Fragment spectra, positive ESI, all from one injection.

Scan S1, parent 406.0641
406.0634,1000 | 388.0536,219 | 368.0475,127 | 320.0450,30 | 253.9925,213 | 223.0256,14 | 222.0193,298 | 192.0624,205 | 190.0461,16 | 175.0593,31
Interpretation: Neutral formula C16H15F2N3O4S ([M+Na]+); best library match Pantoprazole, SMILES COc1ccnc(CS(=O)c2nc3ccc(OC(F)F)cc3[nH]2)c1OC. Belongs to Organoheterocyclic compounds / Benzimidazoles. Retention time: 0.4 min.
Peak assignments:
- 406.0634: precursor
- 388.0536: C16H13F2N3NaO3S+
- 175.0593: C8H12FOS+

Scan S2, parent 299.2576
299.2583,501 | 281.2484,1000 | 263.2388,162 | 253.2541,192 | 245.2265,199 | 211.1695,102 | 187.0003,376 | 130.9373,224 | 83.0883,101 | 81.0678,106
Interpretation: Likely formula C18H34O3 ([M+H]+, ion C18H35O3+). Class: Fatty Acyls. (p = 0.94). Retention time: 1.1 min.
Peak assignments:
- 299.2583: precursor
- 281.2484: C18H33O2+
- 263.2388: C18H31O+
- 253.2541: C17H33O+
- 245.2265: C18H29+
- 211.1695: C13H23O2+
Possible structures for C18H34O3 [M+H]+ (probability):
- 10-Oxooctadecanoic acid, CCCCCCCCC(=O)CCCCCCCCC(=O)O 16%
- FA 18:1+1O, CCCCCCCCC1OC1CCCCCCCC(=O)O 7%
- 9-Oxooctadecanoic acid, CCCCCCCCCC(=O)CCCCCCCC(=O)O 4%
- 8-oxo-octadecanoic acid, CCCCCCCCCCC(=O)CCCCCCC(=O)O 4%
- something else 69%

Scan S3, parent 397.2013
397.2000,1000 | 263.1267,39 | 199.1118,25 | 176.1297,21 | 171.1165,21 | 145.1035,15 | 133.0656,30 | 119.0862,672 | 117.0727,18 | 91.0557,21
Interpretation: The ion is C24H29O5+. (p = 0.96). Retention time: 0.6 min.
Peak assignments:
- 397.2000: precursor
- 263.1267: C15H19O4+
- 133.0656: C9H9O+
- 119.0862: C9H11+
Possible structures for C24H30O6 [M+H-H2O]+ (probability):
- Dimethyldibenzylidene sorbitol, Cc1ccc(C2OC3COC(c4ccc(C)c(C)c4)OC3C(C(O)CO)O2)cc1C 21%
- Cc1ccc(C)c(C2OC3COC(c4cc(C)ccc4C)OC3C(C(O)CO)O2)c1 7%
- something else 72%

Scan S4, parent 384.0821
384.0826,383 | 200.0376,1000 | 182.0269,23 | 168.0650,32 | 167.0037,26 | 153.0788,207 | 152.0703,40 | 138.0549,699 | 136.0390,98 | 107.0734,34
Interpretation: Level 2: Pantoprazole | C16H15F2N3O4S | [M+H]+ | COc1ccnc(CS(=O)c2nc3ccc(OC(F)F)cc3[nH]2)c1OC. Retention time: 0.4 min.
Peak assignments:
- 384.0826: precursor
- 152.0703: C8H10NO2+ (*Cc1nccc(OC)c1OC)
- 138.0549: C7H8NO2+ (*c1nccc(OC)c1OC)
- 136.0390: C7H6NO2+

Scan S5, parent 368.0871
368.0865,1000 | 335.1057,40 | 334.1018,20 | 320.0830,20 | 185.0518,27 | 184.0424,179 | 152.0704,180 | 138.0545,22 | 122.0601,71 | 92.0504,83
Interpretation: [M+H]+, C16H15F2N3O3S, C(F)(F)Oc1ccc2[nH]c(SCc3nccc(OC)c3OC)nc2c1, Pantoprazole sulfide [level 2]. Retention time: 0.4 min.
Peak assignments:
- 368.0865: precursor
- 335.1057: C16H15F2N3O3+•
- 334.1018: C16H14F2N3O3+
- 320.0830: C15H12F2N3O3+
- 184.0424: C8H10NO2S+ (*SCc1nccc(OC)c1OC)
- 152.0704: C8H10NO2+ (*Cc1nccc(OC)c1OC)
- 138.0545: C7H8NO2+ (*c1nccc(OC)c1OC)
- 122.0601: C7H8NO+

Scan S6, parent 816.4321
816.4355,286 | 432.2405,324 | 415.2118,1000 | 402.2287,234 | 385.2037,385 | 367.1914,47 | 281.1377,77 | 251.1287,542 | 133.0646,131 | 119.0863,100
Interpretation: No annotation. Retention time: 0.9 min.

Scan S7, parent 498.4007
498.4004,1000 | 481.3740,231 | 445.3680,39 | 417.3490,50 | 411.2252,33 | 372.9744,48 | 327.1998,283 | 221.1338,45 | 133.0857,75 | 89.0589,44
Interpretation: Likely formula C25H52O8 ([M+NH4]+, ion C25H56NO8+). (p = 0.93). Retention time: 1.3 min.
Peak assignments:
- 498.4004: precursor
- 481.3740: C25H53O8+
- 327.1998: C14H31O8+
- 133.0857: C6H13O3+
- 89.0589: C4H9O2+
Possible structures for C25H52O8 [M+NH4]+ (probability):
- CCCCCCCCCCCOCCOCCOCCOCCOCCOCCOCCO 30%
- CCCCCCCCCC(C)OCCOCCOCCOCCOCCOCCOCCO (in silico) 6%
- something else 64%

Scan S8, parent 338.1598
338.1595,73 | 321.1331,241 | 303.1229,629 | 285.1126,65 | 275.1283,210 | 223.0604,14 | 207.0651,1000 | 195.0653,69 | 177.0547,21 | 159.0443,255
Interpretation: mycophenolic acid, C17H20O6, [M+NH4]+, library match (level 2). SMILES COc1c(C)c2c(c(O)c1CC=C(C)CCC(=O)O)C(=O)OC2 Regioisomers cannot be ruled out by MS2. Retention time: 0.4 min.
Peak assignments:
- 338.1595: precursor
- 321.1331: C17H21O6+
- 303.1229: C17H19O5+
- 285.1126: C17H17O4+
- 275.1283: C16H19O4+ (*CCC(C)=CCc1c(O)c2c(c(C)c1OC)COC2=O)
- 223.0604: C11H11O5+
- 207.0651: C11H11O4+ (*Cc1c(O)c2c(c(C)c1OC)COC2=O)
- 195.0653: C10H11O4+ (*c1c(O)c2c(c(C)c1OC)COC2=O)
- 177.0547: C10H9O3+
- 159.0443: C10H7O2+

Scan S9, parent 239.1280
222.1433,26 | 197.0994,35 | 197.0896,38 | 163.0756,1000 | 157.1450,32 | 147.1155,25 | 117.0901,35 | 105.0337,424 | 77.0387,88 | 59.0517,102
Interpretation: Likely formula C13H18O4 ([M+H]+, ion C13H19O4+). Class: Benzene and substituted derivatives. (p = 0.95). Retention time: 0.5 min.
Peak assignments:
- 163.0756: C10H11O2+
- 105.0337: C7H5O+
- 77.0387: C6H5+
Possible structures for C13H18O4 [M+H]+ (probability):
- 1-(2-hydroxypropoxy)propan-2-yl benzoate, CC(O)COCC(C)OC(=O)c1ccccc1 30%
- 3-(3-hydroxypropoxy)propyl benzoate, O=C(OCCCOCCCO)c1ccccc1 12%
- 2-(2-hydroxypropoxy)propyl benzoate, CC(O)COC(C)COC(=O)c1ccccc1 6%
- 1-(1-hydroxypropan-2-yloxy)propan-2-yl benzoate, CC(CO)OCC(C)OC(=O)c1ccccc1 6%
- 2-(1-hydroxypropan-2-yloxy)propyl benzoate, CC(CO)OC(C)COC(=O)c1ccccc1 3%
- something else 43%

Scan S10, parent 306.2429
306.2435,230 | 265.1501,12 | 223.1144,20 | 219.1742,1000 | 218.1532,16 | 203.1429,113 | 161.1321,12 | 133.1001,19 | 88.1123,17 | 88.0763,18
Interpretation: The ion is C19H32NO2+. Class: Benzene and substituted derivatives. (p = 0.99). Retention time: 1.1 min.
Peak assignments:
- 306.2435: precursor
- 219.1742: C15H23O+
- 203.1429: C14H19O+

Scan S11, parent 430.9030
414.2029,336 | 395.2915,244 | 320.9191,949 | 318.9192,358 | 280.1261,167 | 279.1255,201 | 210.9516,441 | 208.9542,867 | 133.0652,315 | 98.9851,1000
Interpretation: Unknown. Retention time: 0.8 min.

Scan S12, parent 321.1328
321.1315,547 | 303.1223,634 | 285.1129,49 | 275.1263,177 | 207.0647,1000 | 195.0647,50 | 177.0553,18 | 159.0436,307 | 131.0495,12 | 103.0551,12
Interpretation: mycophenolic acid, C17H20O6, [M+H]+, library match (level 2). SMILES COc1c(C)c2c(c(O)c1CC=C(C)CCC(=O)O)C(=O)OC2 Stereochemistry is not determined. Belongs to Organoheterocyclic compounds > Isocoumarans. May be an in-source fragment of S8. Retention time: 0.4 min.
Peak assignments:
- 321.1315: precursor
- 303.1223: C17H19O5+
- 285.1129: C17H17O4+
- 275.1263: C16H19O4+
- 207.0647: C11H11O4+ (*Cc1c(O)c2c(c(C)c1OC)COC2=O)
- 195.0647: C10H11O4+ (*c1c(O)c2c(c(C)c1OC)COC2=O)
- 159.0436: C10H7O2+

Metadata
Organism: Homo sapiens
Run details: material: plasma; method: reversed-phase LC-MS, positive mode, QTOF; clinical group: scleroderma, low risk of PAH; treatment: rest
Data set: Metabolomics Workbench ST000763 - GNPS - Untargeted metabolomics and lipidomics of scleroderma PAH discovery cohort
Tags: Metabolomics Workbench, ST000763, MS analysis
